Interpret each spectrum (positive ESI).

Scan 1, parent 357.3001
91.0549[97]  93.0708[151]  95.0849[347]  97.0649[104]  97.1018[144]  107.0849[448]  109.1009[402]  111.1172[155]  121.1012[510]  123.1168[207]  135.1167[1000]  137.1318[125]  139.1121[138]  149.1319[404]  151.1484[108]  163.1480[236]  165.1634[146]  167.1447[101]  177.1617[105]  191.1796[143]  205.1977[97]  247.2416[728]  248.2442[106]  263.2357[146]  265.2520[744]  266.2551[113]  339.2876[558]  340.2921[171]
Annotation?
[M+H]+ of C21H40O4. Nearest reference: MG 18:1; the fit is partial. Compound class: monoacylglycerol. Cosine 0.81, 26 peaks. Retention 10.7 min.
Assigned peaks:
- 93.0708 = C7H9+
- 95.0849 = C7H11+
- 97.0649 = C6H9O+
- 97.1018 = C7H13+
- 107.0849 = C8H11+
- 109.1009 = C8H13+
- 111.1172 = C8H15+
- 121.1012 = C9H13+
- 123.1168 = C9H15+
- 135.1167 = C10H15+
- 137.1318 = C10H17+
- 139.1121 = C9H15O+
- 149.1319 = C11H17+
- 151.1484 = C11H19+
- 163.1480 = C12H19+
- 165.1634 = C12H21+
- 191.1796 = C14H23+
- 247.2416 = C18H31+
- 265.2520 = C18H33O+ loss of C3H8O3
- 339.2876 = C21H39O3+ loss of H2O

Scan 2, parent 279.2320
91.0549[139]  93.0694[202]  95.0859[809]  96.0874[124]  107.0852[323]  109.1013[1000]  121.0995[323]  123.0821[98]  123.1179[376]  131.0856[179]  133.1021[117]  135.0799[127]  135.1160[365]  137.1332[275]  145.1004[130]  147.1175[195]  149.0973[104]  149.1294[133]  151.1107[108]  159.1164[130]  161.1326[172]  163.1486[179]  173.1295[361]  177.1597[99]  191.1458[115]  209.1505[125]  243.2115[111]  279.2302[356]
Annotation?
Composition C18H31O2+; not identified further. Possibly formed in the source. Confidence 1.00. Retention 10.4 min.
Assigned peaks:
- 91.0549 = C7H7+
- 93.0694 = C7H9+
- 95.0859 = C7H11+
- 107.0852 = C8H11+
- 109.1013 = C8H13+
- 123.1179 = C9H15+
- 131.0856 = C10H11+
- 133.1021 = C10H13+
- 135.0799 = C9H11O+
- 135.1160 = C10H15+
- 137.1332 = C10H17+
- 145.1004 = C11H13+
- 147.1175 = C11H15+
- 151.1107 = C10H15O+
- 161.1326 = C12H17+
- 163.1486 = C12H19+
- 243.2115 = C18H27+ loss of 2 H2O
- 279.2302 = precursor

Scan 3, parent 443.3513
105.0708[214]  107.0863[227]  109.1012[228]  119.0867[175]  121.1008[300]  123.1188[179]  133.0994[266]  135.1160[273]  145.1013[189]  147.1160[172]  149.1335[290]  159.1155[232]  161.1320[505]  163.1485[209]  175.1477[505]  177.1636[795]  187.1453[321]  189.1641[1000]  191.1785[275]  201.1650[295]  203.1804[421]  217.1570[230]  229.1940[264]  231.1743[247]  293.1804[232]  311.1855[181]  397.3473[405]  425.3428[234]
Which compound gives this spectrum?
Composition C29H47O3+; not identified further. Confidence 0.99. Retention 9.8 min.
Candidates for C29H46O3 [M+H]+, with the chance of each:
- CC(=O)C1CCC2(C=O)CCC3(C)C(CCC4C5(C)CCC(O)C(C)(C)C5CCC43C)C12, p=18%
- C=C(C)C1CCC2(C(=O)O)CCC3C(CCC4C3(C)CCC3C(C)(C)C(O)CCC34C)C12, p=8%
- something else, p=74%
Assigned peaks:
- 105.0708 = C8H9+
- 107.0863 = C8H11+
- 109.1012 = C8H13+
- 121.1008 = C9H13+
- 135.1160 = C10H15+
- 145.1013 = C11H13+
- 147.1160 = C11H15+
- 149.1335 = C11H17+
- 159.1155 = C12H15+
- 161.1320 = C12H17+
- 163.1485 = C12H19+
- 175.1477 = C13H19+
- 177.1636 = C13H21+
- 189.1641 = C14H21+
- 191.1785 = C14H23+
- 201.1650 = C15H21+
- 203.1804 = C15H23+
- 217.1570 = C15H21O+
- 229.1940 = C17H25+
- 231.1743 = C16H23O+
- 397.3473 = C28H45O+ loss of CH2O2
- 425.3428 = C29H45O2+ loss of H2O

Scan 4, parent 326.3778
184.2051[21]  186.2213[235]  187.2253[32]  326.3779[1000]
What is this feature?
[M]+ of C22H48N: Didecyl-dimethylammonium, CCCCCCCCCC[N+](C)(C)CCCCCCCCCC, or an isomer much like it. Class: Organonitrogen compounds. Confidence 0.96. Retention 10.1 min.
Candidates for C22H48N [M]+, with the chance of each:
- Didecyl-dimethylammonium, CCCCCCCCCC[N+](C)(C)CCCCCCCCCC, p=96%
- something else, p=4%
Assigned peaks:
- 184.2051 = C12H26N+
- 186.2213 = C12H28N+
- 326.3779 = precursor

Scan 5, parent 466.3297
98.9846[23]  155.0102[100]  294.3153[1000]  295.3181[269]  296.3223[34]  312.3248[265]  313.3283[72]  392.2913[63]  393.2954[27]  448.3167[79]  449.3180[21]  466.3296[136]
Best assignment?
Ion C23H49NO6P+, likely [M+H]+ of C23H48NO6P; structure open. Class: Glycerophospholipids. Confidence 0.98. Retention 9.6 min.
Candidates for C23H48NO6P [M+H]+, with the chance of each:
- CCCCCCCCC=CCCCCCCCCNCCOP(=O)(O)OCC(O)CO (in silico), p=9%
- something else, p=91%
Assigned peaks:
- 155.0102 = C3H8O5P+
- 294.3153 = C20H40N+
- 312.3248 = C20H42NO+
- 392.2913 = C20H43NO4P+ loss of C3H6O2
- 448.3167 = C23H47NO5P+ loss of H2O
- 466.3296 = precursor

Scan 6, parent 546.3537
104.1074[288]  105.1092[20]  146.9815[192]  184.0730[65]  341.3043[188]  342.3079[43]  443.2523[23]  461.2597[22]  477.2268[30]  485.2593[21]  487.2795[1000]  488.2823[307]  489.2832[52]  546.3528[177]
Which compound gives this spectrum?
[M+Na]+ of LPC 18:0, C26H54NO7P; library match, given at the level the spectrum supports. Compound class: lysophosphatidylcholine. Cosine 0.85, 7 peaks. Retention 9.4 min.
Assigned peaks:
- 104.1074 = C5H14NO+
- 146.9815 = C2H5NaO4P+
- 341.3043 = C21H41O3+
- 443.2523 = C21H41NaO6P+
- 487.2795 = C23H45NaO7P+ loss of C3H9N
- 546.3528 = precursor

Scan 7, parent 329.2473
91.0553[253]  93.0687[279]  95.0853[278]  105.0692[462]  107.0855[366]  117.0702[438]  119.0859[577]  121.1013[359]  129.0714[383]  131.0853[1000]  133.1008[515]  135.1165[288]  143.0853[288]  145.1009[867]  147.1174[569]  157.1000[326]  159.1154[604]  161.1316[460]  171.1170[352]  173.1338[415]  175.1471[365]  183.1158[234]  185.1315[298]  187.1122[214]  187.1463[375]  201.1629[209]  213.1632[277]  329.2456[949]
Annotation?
Composition C22H33O2+; not identified further. Confidence 1.00. Retention 10.8 min.
Assigned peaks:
- 91.0553 = C7H7+
- 93.0687 = C7H9+
- 95.0853 = C7H11+
- 105.0692 = C8H9+
- 107.0855 = C8H11+
- 117.0702 = C9H9+
- 119.0859 = C9H11+
- 121.1013 = C9H13+
- 131.0853 = C10H11+
- 133.1008 = C10H13+
- 135.1165 = C10H15+
- 143.0853 = C11H11+
- 145.1009 = C11H13+
- 147.1174 = C11H15+
- 157.1000 = C12H13+
- 161.1316 = C12H17+
- 171.1170 = C13H15+
- 175.1471 = C13H19+
- 183.1158 = C14H15+
- 185.1315 = C14H17+
- 187.1122 = C13H15O+
- 201.1629 = C15H21+
- 213.1632 = C16H21+
- 329.2456 = precursor

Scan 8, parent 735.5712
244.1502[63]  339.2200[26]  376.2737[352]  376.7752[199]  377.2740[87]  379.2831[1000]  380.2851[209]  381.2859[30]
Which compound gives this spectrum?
Composition C42H80NaO8+; not identified further. Class: Glycerolipids. Confidence 0.95. Retention 10.8 min.

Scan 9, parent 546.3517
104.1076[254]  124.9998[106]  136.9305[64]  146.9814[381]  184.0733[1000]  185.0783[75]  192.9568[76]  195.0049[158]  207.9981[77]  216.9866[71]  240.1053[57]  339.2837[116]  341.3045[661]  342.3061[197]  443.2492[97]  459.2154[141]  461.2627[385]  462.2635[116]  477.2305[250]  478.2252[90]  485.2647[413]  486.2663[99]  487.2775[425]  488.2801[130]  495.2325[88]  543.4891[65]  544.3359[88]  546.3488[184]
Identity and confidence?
Composition C26H54NNaO7P+; not identified further. Class: Glycerophospholipids. Confidence 1.00. Retention 9.3 min.
Assigned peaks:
- 104.1076 = C5H14NO+
- 146.9814 = C2H5NaO4P+
- 207.9981 = C3H8NNaO6P+
- 341.3045 = C21H41O3+
- 461.2627 = C21H43NaO7P+ loss of C5H11N
- 487.2775 = C23H45NaO7P+ loss of C3H9N
- 546.3488 = precursor

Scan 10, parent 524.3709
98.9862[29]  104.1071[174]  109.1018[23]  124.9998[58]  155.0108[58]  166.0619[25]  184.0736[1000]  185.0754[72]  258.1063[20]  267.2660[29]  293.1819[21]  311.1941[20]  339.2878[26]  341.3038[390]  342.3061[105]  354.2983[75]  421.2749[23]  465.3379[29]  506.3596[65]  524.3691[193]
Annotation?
Fragments are those of a lysophosphatidylcholine. Mass fits LPC 18:0, C26H54NO7P, as [M+H]+. Retention 9.9 min.
Assigned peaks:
- 104.1071 = C5H14NO+
- 124.9998 = C2H6O4P+
- 155.0108 = C3H8O5P+
- 184.0736 = C5H15NO4P+
- 341.3038 = C21H41O3+
- 354.2983 = C21H40NO3+
- 506.3596 = C26H53NO6P+ loss of H2O
- 524.3691 = precursor

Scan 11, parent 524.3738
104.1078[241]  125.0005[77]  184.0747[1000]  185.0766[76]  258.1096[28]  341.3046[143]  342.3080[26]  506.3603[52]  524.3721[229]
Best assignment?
Composition C26H55NO7P+; not identified further. Class: Glycerophospholipids. Confidence 1.00. Retention 9.4 min.
Assigned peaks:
- 104.1078 = C5H14NO+
- 125.0005 = C2H6O4P+
- 184.0747 = C12H10NO+
- 341.3046 = C21H41O3+
- 506.3603 = C26H53NO6P+ loss of H2O
- 524.3721 = precursor

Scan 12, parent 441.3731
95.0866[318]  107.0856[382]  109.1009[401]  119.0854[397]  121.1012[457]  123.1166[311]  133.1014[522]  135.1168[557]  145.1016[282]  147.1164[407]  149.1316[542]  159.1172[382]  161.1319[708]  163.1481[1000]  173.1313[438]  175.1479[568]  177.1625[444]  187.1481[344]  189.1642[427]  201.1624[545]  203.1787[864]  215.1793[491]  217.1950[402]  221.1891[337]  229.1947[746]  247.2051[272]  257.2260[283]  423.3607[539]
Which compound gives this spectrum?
Soyaspongenol C, C30H48O2, [M+H]+, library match (level 2). SMILES CC1(C)C=CC2(C)CCC3(C)C(=CCC4C5(C)CCC(O)C(C)(CO)C5CCC43C)C2C1. Class: Lipids and lipid-like molecules > Prenol lipids. Retention 9.4 min.
Assigned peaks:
- 95.0866 = C7H11+
- 107.0856 = C8H11+
- 109.1009 = C8H13+
- 119.0854 = C9H11+
- 121.1012 = C9H13+
- 123.1166 = C9H15+
- 133.1014 = C10H13+
- 135.1168 = C10H15+
- 145.1016 = C11H13+
- 147.1164 = C11H15+
- 149.1316 = C11H17+
- 159.1172 = C12H15+
- 161.1319 = C12H17+
- 163.1481 = C12H19+
- 173.1313 = C13H17+
- 175.1479 = C13H19+
- 177.1625 = C13H21+
- 187.1481 = C14H19+
- 189.1642 = C14H21+
- 201.1624 = C15H21+
- 203.1787 = C15H23+
- 215.1793 = C16H23+
- 217.1950 = C16H25+
- 221.1891 = C15H25O+
- 229.1947 = C17H25+
- 247.2051 = C17H27O+
- 257.2260 = C19H29+
- 423.3607 = C30H47O+ loss of H2O

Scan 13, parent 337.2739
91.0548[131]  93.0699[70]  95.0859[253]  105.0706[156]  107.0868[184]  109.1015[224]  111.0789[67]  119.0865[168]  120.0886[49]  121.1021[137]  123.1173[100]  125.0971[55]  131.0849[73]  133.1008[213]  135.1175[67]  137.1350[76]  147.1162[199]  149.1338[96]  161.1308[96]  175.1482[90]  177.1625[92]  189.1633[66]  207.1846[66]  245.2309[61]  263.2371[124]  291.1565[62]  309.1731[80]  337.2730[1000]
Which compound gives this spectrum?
Composition C21H37O3+; not identified further. Confidence 1.00. Retention 10.0 min.
Assigned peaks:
- 91.0548 = C7H7+
- 93.0699 = C7H9+
- 95.0859 = C7H11+
- 105.0706 = C8H9+
- 109.1015 = C8H13+
- 119.0865 = C9H11+
- 121.1021 = C9H13+
- 123.1173 = C9H15+
- 125.0971 = C8H13O+
- 131.0849 = C10H11+
- 133.1008 = C10H13+
- 135.1175 = C10H15+
- 147.1162 = C11H15+
- 175.1482 = C13H19+
- 177.1625 = C13H21+
- 189.1633 = C14H21+
- 263.2371 = C18H31O+ loss of C3H6O2
- 337.2730 = precursor

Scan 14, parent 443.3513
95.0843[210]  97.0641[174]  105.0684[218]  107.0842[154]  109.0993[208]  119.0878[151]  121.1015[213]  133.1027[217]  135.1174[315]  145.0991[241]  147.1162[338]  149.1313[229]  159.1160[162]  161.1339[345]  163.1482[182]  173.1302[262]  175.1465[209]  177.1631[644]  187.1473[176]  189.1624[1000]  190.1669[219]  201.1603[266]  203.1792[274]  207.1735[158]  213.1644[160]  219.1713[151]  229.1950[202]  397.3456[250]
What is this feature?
Composition C29H47O3+; not identified further. Confidence 0.99. Retention 9.9 min.
Candidates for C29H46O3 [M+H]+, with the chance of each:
- CC(=O)C1CCC2(C=O)CCC3(C)C(CCC4C5(C)CCC(O)C(C)(C)C5CCC43C)C12, p=18%
- C=C(C)C1CCC2(C(=O)O)CCC3C(CCC4C3(C)CCC3C(C)(C)C(O)CCC34C)C12, p=8%
- something else, p=74%
Assigned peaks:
- 95.0843 = C7H11+
- 97.0641 = C6H9O+
- 121.1015 = C9H13+
- 135.1174 = C10H15+
- 147.1162 = C11H15+
- 149.1313 = C11H17+
- 159.1160 = C12H15+
- 163.1482 = C12H19+
- 177.1631 = C13H21+
- 187.1473 = C14H19+
- 189.1624 = C14H21+
- 203.1792 = C15H23+
- 207.1735 = C14H23O+
- 213.1644 = C16H21+
- 229.1950 = C17H25+
- 397.3456 = C28H45O+ loss of CH2O2

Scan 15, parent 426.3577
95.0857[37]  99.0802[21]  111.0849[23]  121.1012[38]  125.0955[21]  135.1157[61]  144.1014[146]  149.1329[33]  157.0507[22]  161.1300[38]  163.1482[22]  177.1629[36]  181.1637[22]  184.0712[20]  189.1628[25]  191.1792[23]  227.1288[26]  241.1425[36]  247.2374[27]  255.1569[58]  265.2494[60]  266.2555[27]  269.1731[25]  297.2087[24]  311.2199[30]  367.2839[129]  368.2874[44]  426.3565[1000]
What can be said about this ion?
Composition C25H48NO4+; not identified further. Class: Fatty Acyls. Confidence 1.00. Retention 9.4 min.
Assigned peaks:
- 95.0857 = C7H11+
- 99.0802 = C6H11O+
- 121.1012 = C9H13+
- 125.0955 = C8H13O+
- 135.1157 = C10H15+
- 144.1014 = C7H14NO2+
- 149.1329 = C11H17+
- 163.1482 = C12H19+
- 177.1629 = C13H21+
- 189.1628 = C14H21+
- 191.1792 = C14H23+
- 227.1288 = C12H19O4+
- 241.1425 = C13H21O4+
- 269.1731 = C15H25O4+
- 311.2199 = C18H31O4+
- 367.2839 = C22H39O4+ loss of C3H9N
- 426.3565 = precursor

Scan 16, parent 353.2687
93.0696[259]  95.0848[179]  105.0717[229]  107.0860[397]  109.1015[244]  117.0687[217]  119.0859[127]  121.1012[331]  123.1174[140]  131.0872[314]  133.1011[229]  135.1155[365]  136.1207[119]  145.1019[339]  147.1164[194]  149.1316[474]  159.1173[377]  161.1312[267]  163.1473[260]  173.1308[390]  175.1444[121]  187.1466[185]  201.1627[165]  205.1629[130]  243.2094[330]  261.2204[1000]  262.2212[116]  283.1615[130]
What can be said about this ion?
Ion C21H37O4+, likely [M+H]+ of C21H36O4; structure open. Confidence 0.92. Retention 9.7 min.
Assigned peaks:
- 93.0696 = C7H9+
- 95.0848 = C7H11+
- 107.0860 = C8H11+
- 109.1015 = C8H13+
- 117.0687 = C9H9+
- 119.0859 = C9H11+
- 121.1012 = C9H13+
- 123.1174 = C9H15+
- 133.1011 = C10H13+
- 135.1155 = C10H15+
- 145.1019 = C11H13+
- 147.1164 = C11H15+
- 149.1316 = C11H17+
- 159.1173 = C12H15+
- 161.1312 = C12H17+
- 163.1473 = C12H19+
- 187.1466 = C14H19+
- 243.2094 = C18H27+
- 261.2204 = C18H29O+ loss of C3H8O3

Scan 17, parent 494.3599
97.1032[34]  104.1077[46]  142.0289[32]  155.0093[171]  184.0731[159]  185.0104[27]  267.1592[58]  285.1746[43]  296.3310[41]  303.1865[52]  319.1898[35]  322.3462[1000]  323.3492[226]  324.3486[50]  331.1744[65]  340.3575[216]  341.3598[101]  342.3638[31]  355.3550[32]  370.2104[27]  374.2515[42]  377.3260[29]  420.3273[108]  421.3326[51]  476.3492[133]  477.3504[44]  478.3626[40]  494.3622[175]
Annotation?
[M+H]+ of C25H52NO6P. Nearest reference: LPE O-20:1; the fit is partial. Class: ether lysophosphatidylethanolamine. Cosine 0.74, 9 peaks. Retention 10.3 min.
Assigned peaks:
- 155.0093 = C3H8O5P+
- 322.3462 = C22H44N+
- 340.3575 = C22H46NO+
- 355.3550 = C23H47O2+
- 476.3492 = C25H51NO5P+ loss of H2O
- 494.3622 = precursor

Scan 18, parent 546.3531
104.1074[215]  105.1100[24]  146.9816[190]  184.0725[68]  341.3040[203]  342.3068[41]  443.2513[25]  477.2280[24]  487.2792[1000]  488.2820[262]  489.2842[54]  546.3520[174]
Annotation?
Tentative: LPC 18:0 (C26H54NO7P, [M+Na]+). Compound class: lysophosphatidylcholine. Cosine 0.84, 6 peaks. Retention 9.4 min.
Assigned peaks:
- 104.1074 = C5H14NO+
- 146.9816 = C2H5NaO4P+
- 341.3040 = C21H41O3+
- 443.2513 = C21H41NaO6P+
- 487.2792 = C23H45NaO7P+ loss of C3H9N
- 546.3520 = precursor

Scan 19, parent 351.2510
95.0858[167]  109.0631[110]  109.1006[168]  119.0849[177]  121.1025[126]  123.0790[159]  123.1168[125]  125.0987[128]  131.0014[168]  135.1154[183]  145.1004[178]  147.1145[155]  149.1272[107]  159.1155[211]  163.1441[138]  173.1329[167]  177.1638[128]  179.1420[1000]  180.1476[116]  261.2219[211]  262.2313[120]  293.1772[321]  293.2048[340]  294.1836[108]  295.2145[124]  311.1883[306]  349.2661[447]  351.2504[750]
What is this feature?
Composition C19H36NaO4+; not identified further. This ion alone may not settle the call. Confidence 0.94. Retention 9.8 min.
Assigned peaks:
- 95.0858 = C7H11+
- 109.0631 = C5H10NaO+
- 109.1006 = C8H13+
- 119.0849 = C9H11+
- 123.0790 = C6H12NaO+
- 123.1168 = C9H15+
- 145.1004 = C11H13+
- 159.1155 = C12H15+
- 173.1329 = C13H17+
- 177.1638 = C13H21+
- 179.1420 = C12H19O+
- 261.2219 = C18H29O+ loss of CH7NaO3
- 351.2504 = precursor

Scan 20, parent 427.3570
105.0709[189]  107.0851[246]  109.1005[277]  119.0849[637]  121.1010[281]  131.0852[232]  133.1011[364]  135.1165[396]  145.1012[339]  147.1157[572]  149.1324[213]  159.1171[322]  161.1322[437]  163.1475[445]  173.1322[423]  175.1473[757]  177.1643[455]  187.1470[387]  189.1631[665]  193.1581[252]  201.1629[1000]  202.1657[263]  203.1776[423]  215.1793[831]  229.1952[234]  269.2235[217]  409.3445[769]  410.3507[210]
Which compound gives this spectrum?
Composition C29H47O2+; not identified further. Confidence 1.00. Retention 10.7 min.
Assigned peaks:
- 105.0709 = C8H9+
- 107.0851 = C8H11+
- 109.1005 = C8H13+
- 119.0849 = C9H11+
- 121.1010 = C9H13+
- 131.0852 = C10H11+
- 133.1011 = C10H13+
- 135.1165 = C10H15+
- 145.1012 = C11H13+
- 147.1157 = C11H15+
- 149.1324 = C11H17+
- 159.1171 = C12H15+
- 161.1322 = C12H17+
- 163.1475 = C12H19+
- 173.1322 = C13H17+
- 175.1473 = C13H19+
- 177.1643 = C13H21+
- 187.1470 = C14H19+
- 189.1631 = C14H21+
- 193.1581 = C13H21O+
- 201.1629 = C15H21+
- 215.1793 = C16H23+
- 229.1952 = C17H25+
- 409.3445 = C29H45O+ loss of H2O

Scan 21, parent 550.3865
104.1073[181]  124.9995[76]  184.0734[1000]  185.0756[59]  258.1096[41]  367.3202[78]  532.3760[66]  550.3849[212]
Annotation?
Fragments are those of a lysophosphatidylcholine. Mass fits LPC 20:1, C28H56NO7P, as [M+H]+. Retention 9.6 min.
Assigned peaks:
- 104.1073 = C5H14NO+
- 124.9995 = C2H6O4P+
- 184.0734 = C5H15NO4P+
- 258.1096 = C8H21NO6P+
- 367.3202 = C23H43O3+
- 532.3760 = C28H55NO6P+ loss of H2O
- 550.3849 = precursor

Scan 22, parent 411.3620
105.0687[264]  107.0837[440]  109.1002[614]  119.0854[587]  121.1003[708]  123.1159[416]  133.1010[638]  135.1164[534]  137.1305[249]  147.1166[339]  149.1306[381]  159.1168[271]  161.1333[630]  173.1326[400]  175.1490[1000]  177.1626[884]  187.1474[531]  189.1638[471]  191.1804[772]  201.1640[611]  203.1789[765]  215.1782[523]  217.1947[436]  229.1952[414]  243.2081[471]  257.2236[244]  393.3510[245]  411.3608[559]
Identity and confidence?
Ion formula probably C29H47O+. Confidence 0.88. Retention 10.5 min.
Assigned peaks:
- 105.0687 = C8H9+
- 109.1002 = C8H13+
- 119.0854 = C9H11+
- 121.1003 = C9H13+
- 123.1159 = C9H15+
- 133.1010 = C10H13+
- 135.1164 = C10H15+
- 147.1166 = C11H15+
- 159.1168 = C12H15+
- 161.1333 = C12H17+
- 173.1326 = C13H17+
- 175.1490 = C13H19+
- 177.1626 = C13H21+
- 187.1474 = C14H19+
- 189.1638 = C14H21+
- 191.1804 = C14H23+
- 201.1640 = C15H21+
- 203.1789 = C15H23+
- 215.1782 = C16H23+
- 217.1947 = C16H25+
- 229.1952 = C17H25+
- 393.3510 = C29H45+ loss of H2O
- 411.3608 = precursor

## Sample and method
Organism or sample type: Mus musculus
Mass spectrometer: maXis
Study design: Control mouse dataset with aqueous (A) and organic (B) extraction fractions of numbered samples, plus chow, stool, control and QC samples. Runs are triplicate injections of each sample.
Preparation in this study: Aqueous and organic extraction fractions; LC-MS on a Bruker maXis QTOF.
Sample metadata: extract: aqueous
Project: Mouse dataset
Tags: Mouse
